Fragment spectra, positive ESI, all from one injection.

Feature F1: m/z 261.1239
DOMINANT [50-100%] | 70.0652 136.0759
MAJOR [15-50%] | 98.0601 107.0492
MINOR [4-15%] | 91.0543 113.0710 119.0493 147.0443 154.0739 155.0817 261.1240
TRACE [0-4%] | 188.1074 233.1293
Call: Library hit: cyclo(tyrosyl-prolyl); C14H16N2O3; [M+H]+; O=C1C(Cc2ccc(O)cc2)N=C(O)C2CCCN12. tR 167 s.
Peak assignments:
m/z 261.1240 precursor
m/z 233.1293 C13H17N2O2+ loss of CO
m/z 188.1074 C12H14NO+ loss of C2H3NO2
m/z 155.0817 C7H11N2O2+ (*C1N=C(O)C2CCCN2C1=O)
m/z 147.0443 C9H7O2+
m/z 136.0759 C8H10NO+ tyrosine immonium
m/z 119.0493 C8H7O+
m/z 113.0710 C5H9N2O+
m/z 107.0492 C7H7O+ hydroxybenzyl
m/z 98.0601 C5H8NO+
m/z 70.0652 C4H8N+ pyrrolinium (proline/pyrrolidine immonium)

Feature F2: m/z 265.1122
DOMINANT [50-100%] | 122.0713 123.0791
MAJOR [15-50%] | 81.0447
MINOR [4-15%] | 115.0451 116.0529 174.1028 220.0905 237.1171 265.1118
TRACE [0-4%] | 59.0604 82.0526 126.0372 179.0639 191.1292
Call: The ion is C12H17N4OS+. Likely class: Diazines. tR 160 s.
Peak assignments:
m/z 265.1118 precursor
m/z 237.1171 C11H17N4S+ loss of CO
m/z 220.0905 C11H14N3S+ loss of CH3NO
m/z 174.1028 C10H12N3+ loss of C2H5NOS
m/z 123.0791 C6H9N3+•
m/z 122.0713 C6H8N3+
m/z 116.0529 C5H10NS+
m/z 81.0447 C4H5N2+

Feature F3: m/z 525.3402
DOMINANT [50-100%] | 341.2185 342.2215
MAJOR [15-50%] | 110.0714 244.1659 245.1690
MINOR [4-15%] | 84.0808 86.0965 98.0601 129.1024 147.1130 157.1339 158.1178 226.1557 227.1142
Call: Ion C25H45N6O6+, likely [M+H]+ of C25H44N6O6; structure open. tR 122 s.
Ranked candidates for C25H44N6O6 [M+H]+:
CCC(C)C(NC(=O)C(C)N)C(=O)N1CCCC1C(=O)N1CCCC1C(=O)NC(CCCCN)C(=O)O (in silico): 10%
CC(C)CC(NC(=O)C(C)N)C(=O)N1CCCC1C(=O)N1CCCC1C(=O)NC(CCCCN)C(=O)O (in silico): 5%
none of these: 85%
Peak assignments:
m/z 341.2185 C16H29N4O4+
m/z 244.1659 C11H22N3O3+
m/z 227.1142 C9H15N4O3+
m/z 226.1557 C11H20N3O2+
m/z 158.1178 C8H16NO2+
m/z 157.1339 C8H17N2O+
m/z 147.1130 C6H15N2O2+
m/z 129.1024 C6H13N2O+
m/z 110.0714 C5H8N3+
m/z 98.0601 C5H8NO+
m/z 86.0965 C5H12N+
m/z 84.0808 C5H10N+

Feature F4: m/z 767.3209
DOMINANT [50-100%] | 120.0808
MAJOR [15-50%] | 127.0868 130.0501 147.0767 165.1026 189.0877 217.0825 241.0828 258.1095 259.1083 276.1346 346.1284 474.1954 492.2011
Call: Ion C32H47N8O14+, likely [M+H]+ of C32H46N8O14; structure open. tR 116 s.
Ranked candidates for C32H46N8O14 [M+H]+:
NC(=O)CCC(NC(=O)C(CCC(=O)O)NC(=O)C(CCC(=O)O)NC(=O)C(CO)NC(=O)C(CCC(N)=O)NC(=O)C(N)Cc1ccccc1)C(=O)O: 48%
none of these: 52%
Peak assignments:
m/z 346.1284 C18H20NO6+
m/z 276.1346 C14H18N3O3+
m/z 259.1083 C14H15N2O3+
m/z 165.1026 C9H13N2O+
m/z 147.0767 C5H11N2O3+
m/z 130.0501 C5H8NO3+
m/z 127.0868 C6H11N2O+
m/z 120.0808 C8H10N+

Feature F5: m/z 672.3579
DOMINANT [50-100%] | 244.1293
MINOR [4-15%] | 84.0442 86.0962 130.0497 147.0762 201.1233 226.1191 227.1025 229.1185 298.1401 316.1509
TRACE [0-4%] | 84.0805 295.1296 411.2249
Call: Ion C29H50N7O11+, likely [M+H]+ of C29H49N7O11; structure open. Likely class: Polypeptides. tR 172 s.
Peak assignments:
m/z 244.1293 C10H18N3O4+
m/z 229.1185 C10H17N2O4+
m/z 227.1025 C10H15N2O4+
m/z 226.1191 C10H16N3O3+
m/z 201.1233 C9H17N2O3+
m/z 147.0762 C5H11N2O3+
m/z 130.0497 C5H8NO3+
m/z 86.0962 C5H12N+
m/z 84.0442 C4H6NO+

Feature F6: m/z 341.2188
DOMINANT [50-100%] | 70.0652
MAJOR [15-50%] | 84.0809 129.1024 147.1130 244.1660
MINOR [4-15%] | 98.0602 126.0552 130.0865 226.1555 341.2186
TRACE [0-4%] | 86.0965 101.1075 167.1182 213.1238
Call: Neutral formula C16H28N4O4 ([M+H]+); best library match prolylprolyllysine, SMILES NCCCCC(NC(=O)C1CCCN1C(=O)C1CCCN1)C(=O)O. tR 114 s.
Peak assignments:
m/z 341.2186 precursor
m/z 244.1660 C11H22N3O3+ (*N1CCCC1C(=O)NC(CCCCN)C(=O)O)
m/z 226.1555 C11H20N3O2+
m/z 213.1238 C10H17N2O3+
m/z 167.1182 C9H15N2O+ (*C1CCCN1C(=O)C1CCCN1)
m/z 147.1130 C6H15N2O2+ (*NC(CCCCN)C(=O)O)
m/z 130.0865 C6H12NO2+ (*C(CCCCN)C(=O)O)
m/z 129.1024 C6H13N2O+
m/z 126.0552 C6H8NO2+
m/z 101.1075 C5H13N2+
m/z 98.0602 C5H8NO+ (*C(=O)C1CCCN1)
m/z 84.0809 C5H10N+
m/z 70.0652 C4H8N+ pyrrolinium (proline/pyrrolidine immonium)

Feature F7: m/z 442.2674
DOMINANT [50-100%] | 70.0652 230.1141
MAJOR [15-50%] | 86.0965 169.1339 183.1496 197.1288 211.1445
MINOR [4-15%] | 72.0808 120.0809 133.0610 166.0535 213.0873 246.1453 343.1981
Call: Ion C20H36N5O6+, likely [M+H]+ of C20H35N5O6; structure open. tR 147 s.
Peak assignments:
m/z 343.1981 C15H27N4O5+ loss of C5H9NO
m/z 246.1453 C10H20N3O4+
m/z 230.1141 C9H16N3O4+
m/z 213.0873 C9H13N2O4+
m/z 211.1445 C11H19N2O2+
m/z 197.1288 C10H17N2O2+
m/z 183.1496 C10H19N2O+
m/z 169.1339 C9H17N2O+
m/z 133.0610 C4H9N2O3+
m/z 120.0809 C8H10N+
m/z 86.0965 C5H12N+
m/z 72.0808 C4H10N+
m/z 70.0652 C4H8N+

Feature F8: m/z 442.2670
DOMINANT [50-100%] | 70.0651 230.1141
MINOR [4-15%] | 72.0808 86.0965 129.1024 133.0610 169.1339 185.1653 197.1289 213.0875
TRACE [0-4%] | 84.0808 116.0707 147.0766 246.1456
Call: Ion C20H36N5O6+, likely [M+H]+ of C20H35N5O6; structure open. tR 123 s.
Ranked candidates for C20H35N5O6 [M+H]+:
CC(C)CC(N)C(=O)NC(C(=O)N1CCCC1C(=O)NC(CC(N)=O)C(=O)O)C(C)C (in silico): 7%
CCC(C)C(N)C(=O)NC(C(=O)N1CCCC1C(=O)NC(CC(N)=O)C(=O)O)C(C)C (in silico): 4%
none of these: 89%
Peak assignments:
m/z 230.1141 C9H16N3O4+
m/z 213.0875 C9H13N2O4+
m/z 197.1289 C10H17N2O2+
m/z 185.1653 C10H21N2O+
m/z 169.1339 C9H17N2O+
m/z 133.0610 C4H9N2O3+
m/z 129.1024 C6H13N2O+
m/z 86.0965 C5H12N+
m/z 72.0808 C4H10N+
m/z 70.0651 C4H8N+

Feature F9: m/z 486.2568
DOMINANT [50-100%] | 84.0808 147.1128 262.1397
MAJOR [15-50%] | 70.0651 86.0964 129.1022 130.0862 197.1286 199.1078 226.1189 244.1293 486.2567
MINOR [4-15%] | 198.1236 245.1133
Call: Ion C21H36N5O8+, likely [M+H]+ of C21H35N5O8; structure open. tR 143 s.
Peak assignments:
m/z 486.2567 precursor
m/z 262.1397 C10H20N3O5+
m/z 245.1133 C10H17N2O5+
m/z 244.1293 C10H18N3O4+
m/z 226.1189 C10H16N3O3+
m/z 199.1078 C9H15N2O3+
m/z 198.1236 C9H16N3O2+
m/z 197.1286 C10H17N2O2+
m/z 147.1128 C6H15N2O2+
m/z 130.0862 C6H12NO2+
m/z 129.1022 C6H13N2O+
m/z 86.0964 C5H12N+
m/z 84.0808 C5H10N+
m/z 70.0651 C4H8N+

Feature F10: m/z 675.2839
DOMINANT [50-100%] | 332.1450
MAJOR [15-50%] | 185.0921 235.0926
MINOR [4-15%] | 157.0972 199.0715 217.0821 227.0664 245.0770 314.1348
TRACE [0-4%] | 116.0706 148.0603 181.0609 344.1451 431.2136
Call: Ion C27H43N6O14+, likely [M+H]+ of C27H42N6O14; structure open. tR 118 s.
Peak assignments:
m/z 332.1450 C13H22N3O7+
m/z 314.1348 C13H20N3O6+
m/z 245.0770 C9H13N2O6+
m/z 235.0926 C8H15N2O6+
m/z 227.0664 C9H11N2O5+
m/z 217.0821 C8H13N2O5+
m/z 199.0715 C8H11N2O4+
m/z 185.0921 C8H13N2O3+
m/z 157.0972 C7H13N2O2+

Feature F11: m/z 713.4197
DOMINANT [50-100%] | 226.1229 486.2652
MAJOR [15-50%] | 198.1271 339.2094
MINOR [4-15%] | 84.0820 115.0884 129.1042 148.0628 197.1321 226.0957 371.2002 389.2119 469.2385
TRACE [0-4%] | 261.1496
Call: Unknown. tR 172 s.

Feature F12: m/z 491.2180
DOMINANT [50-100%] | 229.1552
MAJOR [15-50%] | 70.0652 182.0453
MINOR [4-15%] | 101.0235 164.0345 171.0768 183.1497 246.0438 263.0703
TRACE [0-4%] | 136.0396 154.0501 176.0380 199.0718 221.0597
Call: The ion is C20H35N4O8S+. tR 159 s.
Peak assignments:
m/z 246.0438 C9H12NO5S+
m/z 229.1552 C11H21N2O3+
m/z 183.1497 C10H19N2O+
m/z 182.0453 C8H8NO4+
m/z 171.0768 C7H11N2O3+
m/z 164.0345 C8H6NO3+
m/z 101.0235 C4H5O3+
m/z 70.0652 C4H8N+

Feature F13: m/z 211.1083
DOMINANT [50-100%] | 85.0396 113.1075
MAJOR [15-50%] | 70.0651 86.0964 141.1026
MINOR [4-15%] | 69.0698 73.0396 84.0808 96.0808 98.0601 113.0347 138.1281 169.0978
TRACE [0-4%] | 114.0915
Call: The ion is C10H15N2O3+. tR 131 s.
Peak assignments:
m/z 169.0978 C8H13N2O2+ loss of C2H2O
m/z 141.1026 C7H13N2O+ loss of C3H2O2
m/z 113.1075 C6H13N2+ loss of C4H2O3
m/z 113.0347 C4H5N2O2+ loss of C6H10O
m/z 98.0601 C5H8NO+
m/z 96.0808 C6H10N+
m/z 86.0964 C5H12N+
m/z 85.0396 C3H5N2O+
m/z 84.0808 C5H10N+
m/z 73.0396 C2H5N2O+
m/z 70.0651 C4H8N+
m/z 69.0698 C5H9+

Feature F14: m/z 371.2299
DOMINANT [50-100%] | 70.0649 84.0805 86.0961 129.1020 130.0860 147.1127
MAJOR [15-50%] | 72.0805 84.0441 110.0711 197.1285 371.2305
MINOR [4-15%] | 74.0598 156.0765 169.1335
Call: Ion C17H31N4O5+, likely [M+H]+ of C17H30N4O5; structure open. tR 133 s.
Peak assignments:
m/z 371.2305 precursor
m/z 197.1285 C10H17N2O2+
m/z 169.1335 C9H17N2O+
m/z 156.0765 C6H10N3O2+
m/z 147.1127 C6H15N2O2+
m/z 130.0860 C6H12NO2+
m/z 129.1020 C6H13N2O+
m/z 110.0711 C5H8N3+
m/z 86.0961 C5H12N+
m/z 84.0805 C5H10N+
m/z 84.0441 C4H6NO+
m/z 74.0598 C3H8NO+
m/z 72.0805 C4H10N+
m/z 70.0649 C4H8N+

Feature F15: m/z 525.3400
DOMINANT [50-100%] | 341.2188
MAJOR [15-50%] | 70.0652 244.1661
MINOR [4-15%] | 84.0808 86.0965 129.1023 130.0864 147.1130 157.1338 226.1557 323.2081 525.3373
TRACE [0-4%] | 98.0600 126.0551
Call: Ion C25H45N6O6+, likely [M+H]+ of C25H44N6O6; structure open. tR 157 s.
Ranked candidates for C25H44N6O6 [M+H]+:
CCC(C)C(NC(=O)C(C)N)C(=O)N1CCCC1C(=O)N1CCCC1C(=O)NC(CCCCN)C(=O)O (in silico): 15%
CC(C)CC(NC(=O)C(C)N)C(=O)N1CCCC1C(=O)N1CCCC1C(=O)NC(CCCCN)C(=O)O (in silico): 9%
none of these: 76%
Peak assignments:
m/z 525.3373 precursor
m/z 341.2188 C16H29N4O4+
m/z 323.2081 C16H27N4O3+
m/z 244.1661 C11H22N3O3+
m/z 226.1557 C11H20N3O2+
m/z 157.1338 C8H17N2O+
m/z 147.1130 C6H15N2O2+
m/z 130.0864 C6H12NO2+
m/z 129.1023 C6H13N2O+
m/z 86.0965 C5H12N+
m/z 84.0808 C5H10N+
m/z 70.0652 C4H8N+

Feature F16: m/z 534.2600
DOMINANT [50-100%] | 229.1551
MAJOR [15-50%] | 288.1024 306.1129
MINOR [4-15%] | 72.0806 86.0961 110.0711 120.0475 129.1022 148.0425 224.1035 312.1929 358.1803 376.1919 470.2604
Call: Ion C22H40N5O8S+, likely [M+H]+ of C22H39N5O8S; structure open. tR 171 s.
Peak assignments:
m/z 470.2604 C21H36N5O7+ loss of CH4OS
m/z 358.1803 C16H28N3O4S+
m/z 312.1929 C15H26N3O4+
m/z 306.1129 C11H20N3O5S+
m/z 229.1551 C11H21N2O3+
m/z 224.1035 C10H14N3O3+
m/z 148.0425 C5H10NO2S+
m/z 129.1022 C6H13N2O+
m/z 120.0475 C4H10NOS+
m/z 110.0711 C5H8N3+
m/z 86.0961 C5H12N+
m/z 72.0806 C4H10N+

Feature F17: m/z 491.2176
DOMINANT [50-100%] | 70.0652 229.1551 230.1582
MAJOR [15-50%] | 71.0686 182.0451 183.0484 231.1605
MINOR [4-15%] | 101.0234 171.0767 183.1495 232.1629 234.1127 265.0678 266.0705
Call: The ion is C20H35N4O8S+. tR 159 s.
Peak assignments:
m/z 234.1127 C13H16NO3+
m/z 230.1582 C12H24NOS+
m/z 229.1551 C11H21N2O3+
m/z 183.1495 C10H19N2O+
m/z 182.0451 C8H8NO4+
m/z 171.0767 C7H11N2O3+
m/z 101.0234 C4H5O3+
m/z 70.0652 C4H8N+

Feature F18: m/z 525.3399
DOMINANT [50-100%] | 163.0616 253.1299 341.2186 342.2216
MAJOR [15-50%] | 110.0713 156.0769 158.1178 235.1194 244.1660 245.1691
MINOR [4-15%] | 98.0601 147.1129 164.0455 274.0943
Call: Ion C25H45N6O6+, likely [M+H]+ of C25H44N6O6; structure open. tR 111 s.
Ranked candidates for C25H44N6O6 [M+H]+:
CCC(C)C(NC(=O)C(C)N)C(=O)N1CCCC1C(=O)N1CCCC1C(=O)NC(CCCCN)C(=O)O (in silico): 10%
CC(C)CC(NC(=O)C(C)N)C(=O)N1CCCC1C(=O)N1CCCC1C(=O)NC(CCCCN)C(=O)O (in silico): 5%
none of these: 85%
Peak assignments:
m/z 341.2186 C16H29N4O4+
m/z 274.0943 C12H12N5O3+
m/z 253.1299 C11H17N4O3+
m/z 244.1660 C11H22N3O3+
m/z 235.1194 C11H15N4O2+
m/z 164.0455 C7H6N3O2+
m/z 163.0616 C7H7N4O+
m/z 158.1178 C8H16NO2+
m/z 156.0769 C6H10N3O2+
m/z 147.1129 C6H15N2O2+
m/z 110.0713 C5H8N3+
m/z 98.0601 C5H8NO+

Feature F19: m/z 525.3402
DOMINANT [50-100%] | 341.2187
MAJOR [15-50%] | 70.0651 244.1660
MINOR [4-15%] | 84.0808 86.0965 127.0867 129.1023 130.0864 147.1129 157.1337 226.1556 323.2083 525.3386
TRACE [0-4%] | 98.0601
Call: Ion C25H45N6O6+, likely [M+H]+ of C25H44N6O6; structure open. tR 145 s.
Ranked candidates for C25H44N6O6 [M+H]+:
CCC(C)C(NC(=O)C(C)N)C(=O)N1CCCC1C(=O)N1CCCC1C(=O)NC(CCCCN)C(=O)O (in silico): 15%
CC(C)CC(NC(=O)C(C)N)C(=O)N1CCCC1C(=O)N1CCCC1C(=O)NC(CCCCN)C(=O)O (in silico): 9%
none of these: 76%
Peak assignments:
m/z 525.3386 precursor
m/z 341.2187 C16H29N4O4+
m/z 323.2083 C16H27N4O3+
m/z 244.1660 C11H22N3O3+
m/z 226.1556 C11H20N3O2+
m/z 157.1337 C8H17N2O+
m/z 147.1129 C6H15N2O2+
m/z 130.0864 C6H12NO2+
m/z 129.1023 C6H13N2O+
m/z 127.0867 C6H11N2O+
m/z 86.0965 C5H12N+
m/z 84.0808 C5H10N+
m/z 70.0651 C4H8N+

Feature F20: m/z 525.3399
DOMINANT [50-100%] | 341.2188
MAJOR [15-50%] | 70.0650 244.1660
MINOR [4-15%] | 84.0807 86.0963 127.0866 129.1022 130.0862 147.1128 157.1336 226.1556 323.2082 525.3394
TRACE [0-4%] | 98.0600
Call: Ion C25H45N6O6+, likely [M+H]+ of C25H44N6O6; structure open. tR 142 s.
Ranked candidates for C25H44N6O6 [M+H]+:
CCC(C)C(NC(=O)C(C)N)C(=O)N1CCCC1C(=O)N1CCCC1C(=O)NC(CCCCN)C(=O)O (in silico): 15%
CC(C)CC(NC(=O)C(C)N)C(=O)N1CCCC1C(=O)N1CCCC1C(=O)NC(CCCCN)C(=O)O (in silico): 9%
none of these: 76%
Peak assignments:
m/z 525.3394 precursor
m/z 341.2188 C16H29N4O4+
m/z 323.2082 C16H27N4O3+
m/z 244.1660 C11H22N3O3+
m/z 226.1556 C11H20N3O2+
m/z 157.1336 C8H17N2O+
m/z 147.1128 C6H15N2O2+
m/z 130.0862 C6H12NO2+
m/z 129.1022 C6H13N2O+
m/z 127.0866 C6H11N2O+
m/z 86.0963 C5H12N+
m/z 84.0807 C5H10N+
m/z 70.0650 C4H8N+

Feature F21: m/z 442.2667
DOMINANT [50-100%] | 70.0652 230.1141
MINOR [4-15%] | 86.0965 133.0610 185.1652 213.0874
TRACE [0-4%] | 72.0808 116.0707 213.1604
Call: Ion C20H36N5O6+, likely [M+H]+ of C20H35N5O6; structure open. tR 128 s.
Ranked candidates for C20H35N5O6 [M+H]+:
CC(C)CC(N)C(=O)NC(C(=O)N1CCCC1C(=O)NC(CC(N)=O)C(=O)O)C(C)C (in silico): 7%
CCC(C)C(N)C(=O)NC(C(=O)N1CCCC1C(=O)NC(CC(N)=O)C(=O)O)C(C)C (in silico): 4%
none of these: 89%
Peak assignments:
m/z 230.1141 C9H16N3O4+
m/z 213.0874 C9H13N2O4+
m/z 185.1652 C10H21N2O+
m/z 133.0610 C4H9N2O3+
m/z 86.0965 C5H12N+
m/z 70.0652 C4H8N+

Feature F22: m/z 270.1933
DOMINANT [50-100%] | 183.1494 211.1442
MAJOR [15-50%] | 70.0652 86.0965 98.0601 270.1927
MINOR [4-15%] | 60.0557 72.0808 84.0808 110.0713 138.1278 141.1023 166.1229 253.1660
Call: Ion C12H24N5O2+, likely [M+H]+ of C12H23N5O2; structure open. Likely class: Carboxylic acids and derivatives. tR 128 s.
Ranked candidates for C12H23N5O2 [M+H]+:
cyclo(L-Leu-Arg), CC(C)CC1NC(=O)C(CCCNC(=N)N)NC1=O: 44%
CCC(C)C1NC(=O)C(CCCNC(=N)N)NC1=O (in silico): 7%
none of these: 49%
Peak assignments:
m/z 270.1927 precursor
m/z 253.1660 C12H21N4O2+ loss of NH3
m/z 211.1442 C11H19N2O2+ loss of CH5N3
m/z 183.1494 C10H19N2O+ loss of C2H5N3O
m/z 166.1229 C10H16NO+
m/z 141.1023 C7H13N2O+
m/z 138.1278 C9H16N+
m/z 110.0713 C5H8N3+
m/z 98.0601 C5H8NO+
m/z 86.0965 C5H12N+
m/z 84.0808 C5H10N+
m/z 72.0808 C4H10N+
m/z 70.0652 C4H8N+

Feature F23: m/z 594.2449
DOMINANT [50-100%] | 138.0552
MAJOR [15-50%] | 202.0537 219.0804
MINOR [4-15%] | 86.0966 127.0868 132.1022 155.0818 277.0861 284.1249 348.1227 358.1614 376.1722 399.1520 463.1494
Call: Ion C23H40N5O11S+, likely [M+H]+ of C23H39N5O11S; structure open. tR 151 s.
Peak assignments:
m/z 463.1494 C17H27N4O9S+
m/z 399.1520 C16H23N4O8+
m/z 376.1722 C15H26N3O8+
m/z 358.1614 C15H24N3O7+
m/z 348.1227 C13H22N3O6S+
m/z 284.1249 C12H18N3O5+
m/z 202.0537 C8H12NO3S+
m/z 155.0818 C7H11N2O2+
m/z 138.0552 C7H8NO2+
m/z 132.1022 C6H14NO2+
m/z 127.0868 C6H11N2O+
m/z 86.0966 C5H12N+

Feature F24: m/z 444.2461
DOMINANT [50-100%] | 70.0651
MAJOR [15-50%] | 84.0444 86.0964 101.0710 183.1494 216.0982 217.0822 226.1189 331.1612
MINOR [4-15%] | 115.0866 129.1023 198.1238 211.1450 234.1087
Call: Ion C19H34N5O7+, likely [M+H]+ of C19H33N5O7; structure open. Likely class: Polypeptides. tR 113 s.
Peak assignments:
m/z 331.1612 C13H23N4O6+
m/z 234.1087 C8H16N3O5+
m/z 226.1189 C10H16N3O3+
m/z 217.0822 C8H13N2O5+
m/z 216.0982 C8H14N3O4+
m/z 211.1450 C11H19N2O2+
m/z 198.1238 C9H16N3O2+
m/z 183.1494 C10H19N2O+
m/z 129.1023 C6H13N2O+
m/z 115.0866 C5H11N2O+
m/z 101.0710 C4H9N2O+
m/z 86.0964 C5H12N+
m/z 84.0444 C4H6NO+
m/z 70.0651 C4H8N+

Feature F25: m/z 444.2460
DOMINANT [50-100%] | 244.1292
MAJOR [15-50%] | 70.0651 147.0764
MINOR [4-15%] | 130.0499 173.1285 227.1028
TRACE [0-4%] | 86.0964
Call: Ion C19H34N5O7+, likely [M+H]+ of C19H33N5O7; structure open. tR 134 s.
Peak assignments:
m/z 244.1292 C10H18N3O4+
m/z 227.1028 C10H15N2O4+
m/z 173.1285 C8H17N2O2+
m/z 147.0764 C5H11N2O3+
m/z 130.0499 C5H8NO3+
m/z 70.0651 C4H8N+

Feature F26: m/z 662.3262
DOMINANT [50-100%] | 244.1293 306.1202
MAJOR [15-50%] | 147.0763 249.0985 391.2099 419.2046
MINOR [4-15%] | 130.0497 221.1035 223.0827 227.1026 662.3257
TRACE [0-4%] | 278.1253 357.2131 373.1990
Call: Ion C29H44N9O9+, likely [M+H]+ of C29H43N9O9; structure open. tR 164 s.
Ranked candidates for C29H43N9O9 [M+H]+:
CC(C)CC(NC(=O)CNC(=O)C(Cc1cnc[nH]1)NC(=O)C1CCC(=O)N1)C(=O)N1CCCC1C(=O)NC(CCC(N)=O)C(=O)O (in silico): 12%
CCC(C)C(NC(=O)CNC(=O)C(Cc1cnc[nH]1)NC(=O)C1CCC(=O)N1)C(=O)N1CCCC1C(=O)NC(CCC(N)=O)C(=O)O (in silico): 9%
none of these: 79%
Peak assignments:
m/z 662.3257 precursor
m/z 419.2046 C19H27N6O5+
m/z 391.2099 C18H27N6O4+
m/z 249.0985 C11H13N4O3+
m/z 244.1293 C10H18N3O4+
m/z 227.1026 C10H15N2O4+
m/z 223.0827 C9H11N4O3+
m/z 221.1035 C10H13N4O2+
m/z 147.0763 C5H11N2O3+
m/z 130.0497 C5H8NO3+

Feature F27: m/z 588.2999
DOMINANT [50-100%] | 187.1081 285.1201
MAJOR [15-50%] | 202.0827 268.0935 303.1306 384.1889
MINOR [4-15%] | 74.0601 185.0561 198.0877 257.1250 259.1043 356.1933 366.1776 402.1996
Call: Ion C24H42N7O10+, likely [M+H]+ of C24H41N7O10; structure open. tR 127 s.
Peak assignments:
m/z 402.1996 C16H28N5O7+
m/z 384.1889 C16H26N5O6+
m/z 366.1776 C16H24N5O5+
m/z 356.1933 C15H26N5O5+
m/z 303.1306 C11H19N4O6+
m/z 285.1201 C11H17N4O5+
m/z 259.1043 C9H15N4O5+
m/z 257.1250 C10H17N4O4+
m/z 202.0827 C7H12N3O4+
m/z 198.0877 C8H12N3O3+
m/z 187.1081 C8H15N2O3+
m/z 185.0561 C7H9N2O4+
m/z 74.0601 C3H8NO+

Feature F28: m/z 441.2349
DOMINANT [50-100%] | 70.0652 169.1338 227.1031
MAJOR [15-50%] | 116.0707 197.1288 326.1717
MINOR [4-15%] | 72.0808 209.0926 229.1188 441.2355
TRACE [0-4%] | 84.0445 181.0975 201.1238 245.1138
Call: Ion C20H33N4O7+, likely [M+H]+ of C20H32N4O7; structure open. Likely class: Polypeptides. tR 135 s.
Ranked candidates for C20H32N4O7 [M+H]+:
CC(C)C(NC(=O)C1CCCN1)C(=O)NC(CCC(=O)O)C(=O)N1CCCC1C(=O)O (in silico): 22%
none of these: 78%
Peak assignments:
m/z 441.2355 precursor
m/z 326.1717 C15H24N3O5+
m/z 229.1188 C10H17N2O4+
m/z 227.1031 C10H15N2O4+
m/z 209.0926 C10H13N2O3+
m/z 197.1288 C10H17N2O2+
m/z 169.1338 C9H17N2O+
m/z 116.0707 C5H10NO2+
m/z 72.0808 C4H10N+
m/z 70.0652 C4H8N+

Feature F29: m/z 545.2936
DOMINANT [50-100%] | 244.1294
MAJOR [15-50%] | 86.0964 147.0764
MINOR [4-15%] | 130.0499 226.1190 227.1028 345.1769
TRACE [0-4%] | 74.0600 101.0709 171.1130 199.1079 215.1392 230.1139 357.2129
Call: Ion C23H41N6O9+, likely [M+H]+ of C23H40N6O9; structure open. tR 151 s.
Peak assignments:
m/z 345.1769 C14H25N4O6+
m/z 244.1294 C10H18N3O4+
m/z 227.1028 C10H15N2O4+
m/z 226.1190 C10H16N3O3+
m/z 147.0764 C5H11N2O3+
m/z 130.0499 C5H8NO3+
m/z 86.0964 C5H12N+

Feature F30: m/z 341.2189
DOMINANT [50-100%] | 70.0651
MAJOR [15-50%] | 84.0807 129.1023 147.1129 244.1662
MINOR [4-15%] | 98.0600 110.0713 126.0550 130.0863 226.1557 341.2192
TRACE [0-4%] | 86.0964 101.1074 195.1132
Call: [M+H]+, C16H28N4O4, NCCCCC(NC(=O)C1CCCN1C(=O)C1CCCN1)C(=O)O, prolylprolyllysine [level 2]. tR 127 s.
Peak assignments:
m/z 341.2192 precursor
m/z 244.1662 C11H22N3O3+ (*N1CCCC1C(=O)NC(CCCCN)C(=O)O)
m/z 226.1557 C11H20N3O2+
m/z 195.1132 C10H15N2O2+ (*C(=O)C1CCCN1C(=O)C1CCCN1)
m/z 147.1129 C6H15N2O2+ (*NC(CCCCN)C(=O)O)
m/z 130.0863 C6H12NO2+ (*C(CCCCN)C(=O)O)
m/z 129.1023 C6H13N2O+
m/z 126.0550 C6H8NO2+
m/z 110.0713 C5H8N3+
m/z 101.1074 C5H13N2+
m/z 98.0600 C5H8NO+ (*C(=O)C1CCCN1)
m/z 84.0807 C5H10N+
m/z 70.0651 C4H8N+ pyrrolinium (proline/pyrrolidine immonium)

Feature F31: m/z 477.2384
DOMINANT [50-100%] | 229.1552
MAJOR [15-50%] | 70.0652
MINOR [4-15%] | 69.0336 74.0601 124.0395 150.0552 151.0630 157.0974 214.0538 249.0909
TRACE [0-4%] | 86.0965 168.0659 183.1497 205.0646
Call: The ion is C20H37N4O7S+. Likely class: Polypeptides. tR 165 s.
Peak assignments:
m/z 229.1552 C11H21N2O3+
m/z 214.0538 C9H12NO3S+
m/z 157.0974 C7H13N2O2+
m/z 151.0630 C8H9NO2+•
m/z 150.0552 C8H8NO2+
m/z 124.0395 C6H6NO2+
m/z 74.0601 C3H8NO+
m/z 70.0652 C4H8N+
m/z 69.0336 C4H5O+

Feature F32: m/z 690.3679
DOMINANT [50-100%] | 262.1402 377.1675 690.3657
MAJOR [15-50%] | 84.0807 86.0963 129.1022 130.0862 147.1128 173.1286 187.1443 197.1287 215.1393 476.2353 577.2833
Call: Ion C29H52N7O12+, likely [M+H]+ of C29H51N7O12; structure open. tR 122 s.
Peak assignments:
m/z 690.3657 precursor
m/z 577.2833 C23H41N6O11+
m/z 476.2353 C19H34N5O9+
m/z 377.1675 C14H25N4O8+
m/z 262.1402 C10H20N3O5+
m/z 215.1393 C10H19N2O3+
m/z 197.1287 C10H17N2O2+
m/z 187.1443 C9H19N2O2+
m/z 173.1286 C8H17N2O2+
m/z 147.1128 C6H15N2O2+
m/z 130.0862 C6H12NO2+
m/z 129.1022 C6H13N2O+
m/z 86.0963 C5H12N+
m/z 84.0807 C5H10N+

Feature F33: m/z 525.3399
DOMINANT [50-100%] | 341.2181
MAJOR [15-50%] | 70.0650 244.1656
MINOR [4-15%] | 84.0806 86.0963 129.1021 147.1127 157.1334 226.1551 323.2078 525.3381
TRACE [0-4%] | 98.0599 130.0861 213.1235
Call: Ion C25H45N6O6+, likely [M+H]+ of C25H44N6O6; structure open. tR 105 s.
Ranked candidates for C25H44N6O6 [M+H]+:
CCC(C)C(NC(=O)C(C)N)C(=O)N1CCCC1C(=O)N1CCCC1C(=O)NC(CCCCN)C(=O)O (in silico): 15%
CC(C)CC(NC(=O)C(C)N)C(=O)N1CCCC1C(=O)N1CCCC1C(=O)NC(CCCCN)C(=O)O (in silico): 9%
none of these: 76%
Peak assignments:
m/z 525.3381 precursor
m/z 341.2181 C16H29N4O4+
m/z 323.2078 C16H27N4O3+
m/z 244.1656 C11H22N3O3+
m/z 226.1551 C11H20N3O2+
m/z 157.1334 C8H17N2O+
m/z 147.1127 C6H15N2O2+
m/z 129.1021 C6H13N2O+
m/z 86.0963 C5H12N+
m/z 84.0806 C5H10N+
m/z 70.0650 C4H8N+

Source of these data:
Source: Escherichia coli
MS platform: Orbitrap ID-X
Medium: M20
Method: Orbitrap ID-X LC-MS/MS
Extract: XAD resin
Project: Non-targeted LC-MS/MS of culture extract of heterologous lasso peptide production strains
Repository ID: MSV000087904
